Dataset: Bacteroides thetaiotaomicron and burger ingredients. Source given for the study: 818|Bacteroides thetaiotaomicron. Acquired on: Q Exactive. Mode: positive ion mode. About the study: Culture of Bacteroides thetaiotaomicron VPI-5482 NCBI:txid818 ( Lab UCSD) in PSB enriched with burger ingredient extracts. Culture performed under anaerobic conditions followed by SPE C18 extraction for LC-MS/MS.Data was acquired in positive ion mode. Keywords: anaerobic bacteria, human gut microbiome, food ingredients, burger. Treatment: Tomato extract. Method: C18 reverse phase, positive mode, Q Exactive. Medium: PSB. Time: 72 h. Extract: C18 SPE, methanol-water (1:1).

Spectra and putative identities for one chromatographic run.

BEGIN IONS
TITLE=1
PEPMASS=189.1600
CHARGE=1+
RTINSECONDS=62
60.0813 440 C3H10N+ protonated trimethylamine
70.0655 100
72.0811 104
84.0447 55
84.0810 999 C5H10N+
86.0967 50 C5H12N+
129.1023 51 C6H13N2O+
130.0864 914 C6H12NO2+
143.0361 60
189.1600 559 C9H21N2O2+ (precursor)
END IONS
Nepsilon,nepsilon,nepsilon-trimethyllysine, C9H20N2O2, [M+H]+, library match (level 2). SMILES C[N+](C)(C)CCCCC(N)C(=O)[O-]

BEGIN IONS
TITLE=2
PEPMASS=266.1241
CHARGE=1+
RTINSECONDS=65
70.0655 494 C4H8N+
72.0811 230 C4H10N+
84.0810 540 C5H10N+
86.0603 266 C4H8NO+
86.0966 836 C5H12N+
110.0714 216
129.1024 268
230.1025 210 C10H16NO5+
248.1133 999 C10H18NO6+
266.1243 223 C10H20NO7+ (precursor)
END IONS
Ion C10H20NO7+, likely [M+H]+ of C10H19NO7; structure open.
Possible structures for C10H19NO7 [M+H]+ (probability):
  NCCCC(=O)OC(C=O)C(O)C(O)C(O)CO (in silico): 12%
  none of these: 88%

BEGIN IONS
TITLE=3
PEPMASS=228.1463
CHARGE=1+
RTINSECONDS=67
70.0655 218 C4H8N+
72.0811 94 C4H10N+
84.0810 127 C5H10N+
86.0966 150 C5H12N+
129.1023 311 C6H13N2O+
141.1023 244 C7H13N2O+
169.0973 992 C8H13N2O2+
211.1193 192 C9H15N4O2+
211.1441 72
228.1460 999 C9H18N5O2+ (precursor)
END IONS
Ion C9H18N5O2+, likely [M+H]+ of C9H17N5O2; structure open.
Possible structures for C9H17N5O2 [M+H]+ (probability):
  CC1NC(=O)C(CCCNC(=N)N)NC1=O (in silico): 13%
  none of these: 87%
